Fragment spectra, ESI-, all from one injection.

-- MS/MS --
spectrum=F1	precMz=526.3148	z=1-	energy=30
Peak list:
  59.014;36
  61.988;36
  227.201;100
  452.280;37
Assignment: Ion formula C24H49NO9P-; adduct and structure open. RT = 2.1 min.
Peak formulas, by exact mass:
227.201 = C14H27O2-
59.014 = C2H3O2-

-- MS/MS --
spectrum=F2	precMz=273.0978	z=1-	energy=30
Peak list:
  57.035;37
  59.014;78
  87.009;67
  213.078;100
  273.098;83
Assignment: Ion formula C12H17O7-; adduct and structure open. RT = 2.1 min.
Peak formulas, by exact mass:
273.098 = C12H17O7- precursor
213.078 = C10H13O5- (C2H4O2 lost)
87.009 = C3H3O3-
59.014 = C2H3O2-
57.035 = C3H5O-

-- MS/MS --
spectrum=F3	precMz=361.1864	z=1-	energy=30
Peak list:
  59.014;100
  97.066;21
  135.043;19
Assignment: Ion formula C17H29O8-; adduct and structure open. RT = 2.1 min.
Peak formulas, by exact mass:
97.066 = C6H9O-
59.014 = C2H3O2-

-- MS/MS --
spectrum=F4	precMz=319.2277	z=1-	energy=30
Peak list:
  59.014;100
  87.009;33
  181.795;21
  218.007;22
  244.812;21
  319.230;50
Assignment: Likely formula C20H32O3 ([M-H]-, ion C20H31O3-). RT = 2.1 min.
Peak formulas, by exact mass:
319.230 = C20H31O3- precursor
87.009 = C3H3O3-
59.014 = C2H3O2-

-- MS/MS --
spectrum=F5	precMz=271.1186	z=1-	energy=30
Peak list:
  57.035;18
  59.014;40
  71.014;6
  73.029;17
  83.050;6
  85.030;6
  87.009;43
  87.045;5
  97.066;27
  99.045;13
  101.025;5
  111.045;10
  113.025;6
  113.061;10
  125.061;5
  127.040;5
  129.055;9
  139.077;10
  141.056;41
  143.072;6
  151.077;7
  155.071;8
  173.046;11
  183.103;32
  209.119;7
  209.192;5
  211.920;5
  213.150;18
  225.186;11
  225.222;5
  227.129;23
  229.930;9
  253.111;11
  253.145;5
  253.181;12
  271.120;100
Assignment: Ion formula C13H19O6-; adduct and structure open. RT = 2.1 min.
Peak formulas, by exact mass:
271.120 = C13H19O6- precursor
227.129 = C12H19O4- (CO2 lost)
209.119 = C12H17O3- (CH2O3 lost)
183.103 = C10H15O3- (C3H4O3 lost)
173.046 = C7H9O5- (C6H10O lost)
155.071 = C8H11O3-
151.077 = C9H11O2-
143.072 = C7H11O3-
141.056 = C7H9O3-
139.077 = C8H11O2-
129.055 = C6H9O3-
127.040 = C6H7O3-
125.061 = C7H9O2-
113.061 = C6H9O2-
113.025 = C5H5O3-
111.045 = C6H7O2-
101.025 = C4H5O3-
99.045 = C5H7O2-
97.066 = C6H9O-
87.045 = C4H7O2-
87.009 = C3H3O3-
85.030 = C4H5O2-
83.050 = C5H7O-
73.029 = C3H5O2-
71.014 = C3H3O2-
59.014 = C2H3O2-
57.035 = C3H5O-

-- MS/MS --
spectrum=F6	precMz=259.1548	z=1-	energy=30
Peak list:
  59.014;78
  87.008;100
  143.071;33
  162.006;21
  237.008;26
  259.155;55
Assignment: Ion formula C13H23O5-; adduct and structure open. RT = 2.0 min.
Peak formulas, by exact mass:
259.155 = C13H23O5- precursor
143.071 = C7H11O3-
87.008 = C3H3O3-
59.014 = C2H3O2-

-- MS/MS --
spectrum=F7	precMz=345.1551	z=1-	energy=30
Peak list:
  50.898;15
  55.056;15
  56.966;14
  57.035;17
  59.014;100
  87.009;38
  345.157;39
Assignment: Ion formula C16H25O8-; adduct and structure open. RT = 2.1 min.
Peak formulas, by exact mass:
345.157 = C16H25O8- precursor
87.009 = C3H3O3-
59.014 = C2H3O2-
57.035 = C3H5O-
55.056 = C4H7-

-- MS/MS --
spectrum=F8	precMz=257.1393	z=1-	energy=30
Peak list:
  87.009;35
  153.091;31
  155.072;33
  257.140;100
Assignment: Ion formula C13H21O5-; adduct and structure open. RT = 2.1 min.
Peak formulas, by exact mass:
257.140 = C13H21O5- precursor
155.072 = C8H11O3-
153.091 = C9H13O2-
87.009 = C3H3O3-

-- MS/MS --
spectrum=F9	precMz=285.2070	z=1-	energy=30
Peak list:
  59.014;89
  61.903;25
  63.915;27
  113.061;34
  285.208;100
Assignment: Ion formula C16H29O4-; adduct and structure open. RT = 2.0 min.
Peak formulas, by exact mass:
285.208 = C16H29O4- precursor
113.061 = C6H9O2-
59.014 = C2H3O2-

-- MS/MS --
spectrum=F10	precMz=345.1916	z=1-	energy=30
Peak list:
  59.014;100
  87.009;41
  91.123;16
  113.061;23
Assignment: Ion formula C17H29O7-; adduct and structure open. RT = 2.1 min.
Peak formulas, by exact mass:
113.061 = C6H9O2-
87.009 = C3H3O3-
59.014 = C2H3O2-

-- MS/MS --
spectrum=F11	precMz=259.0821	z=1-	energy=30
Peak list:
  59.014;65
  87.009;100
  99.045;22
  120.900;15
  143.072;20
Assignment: Ion formula C11H15O7-; adduct and structure open. RT = 2.1 min.
Peak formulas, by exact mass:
143.072 = C7H11O3-
99.045 = C5H7O2-
87.009 = C3H3O3-
59.014 = C2H3O2-

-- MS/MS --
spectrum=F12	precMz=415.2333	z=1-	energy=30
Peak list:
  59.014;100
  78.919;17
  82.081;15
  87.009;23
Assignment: Ion formula C21H35O8-; adduct and structure open. RT = 2.1 min.
Peak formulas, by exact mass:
87.009 = C3H3O3-
59.014 = C2H3O2-

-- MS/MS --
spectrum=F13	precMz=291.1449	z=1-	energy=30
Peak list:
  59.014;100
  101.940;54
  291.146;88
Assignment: Ion formula C13H23O7-; adduct and structure open. This ion alone may not settle the call. RT = 2.0 min.
Peak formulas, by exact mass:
291.146 = C13H23O7- precursor
59.014 = C2H3O2-

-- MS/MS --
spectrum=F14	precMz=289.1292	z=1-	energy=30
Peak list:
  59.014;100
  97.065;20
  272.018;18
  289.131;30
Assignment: Ion formula C13H21O7-; adduct and structure open. RT = 2.1 min.
Peak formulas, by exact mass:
289.131 = C13H21O7- precursor
97.065 = C6H9O-
59.014 = C2H3O2-

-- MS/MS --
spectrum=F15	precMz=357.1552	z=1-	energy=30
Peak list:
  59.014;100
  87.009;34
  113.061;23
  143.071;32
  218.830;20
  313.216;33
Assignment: Ion formula C17H25O8-; adduct and structure open. RT = 2.1 min.
Peak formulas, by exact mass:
143.071 = C7H11O3-
113.061 = C6H9O2-
87.009 = C3H3O3-
59.014 = C2H3O2-

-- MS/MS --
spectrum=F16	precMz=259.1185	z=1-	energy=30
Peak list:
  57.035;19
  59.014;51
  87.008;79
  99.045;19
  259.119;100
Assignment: Ion formula C12H19O6-; adduct and structure open. RT = 2.1 min.
Peak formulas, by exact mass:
259.119 = C12H19O6- precursor
99.045 = C5H7O2-
87.008 = C3H3O3-
59.014 = C2H3O2-
57.035 = C3H5O-

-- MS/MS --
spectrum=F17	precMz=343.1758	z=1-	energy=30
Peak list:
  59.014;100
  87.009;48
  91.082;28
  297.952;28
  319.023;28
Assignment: Ion formula C17H27O7-; adduct and structure open. RT = 2.0 min.
Peak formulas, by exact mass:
87.009 = C3H3O3-
59.014 = C2H3O2-

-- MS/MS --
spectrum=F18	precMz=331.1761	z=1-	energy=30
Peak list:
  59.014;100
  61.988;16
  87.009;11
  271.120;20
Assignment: Ion formula C16H27O7-; adduct and structure open. RT = 2.1 min.
Peak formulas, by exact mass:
87.009 = C3H3O3-
59.014 = C2H3O2-

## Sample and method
Instrument: Thermo Orbitrap ID-X Tribrid
Study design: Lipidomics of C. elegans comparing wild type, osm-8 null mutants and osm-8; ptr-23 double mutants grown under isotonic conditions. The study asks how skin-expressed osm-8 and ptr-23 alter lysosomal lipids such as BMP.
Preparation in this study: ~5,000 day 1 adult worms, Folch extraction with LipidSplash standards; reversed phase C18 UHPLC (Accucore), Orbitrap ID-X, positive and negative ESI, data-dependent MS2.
Method: negative mode lipidomics, C18
Run type: pooled QC
Sample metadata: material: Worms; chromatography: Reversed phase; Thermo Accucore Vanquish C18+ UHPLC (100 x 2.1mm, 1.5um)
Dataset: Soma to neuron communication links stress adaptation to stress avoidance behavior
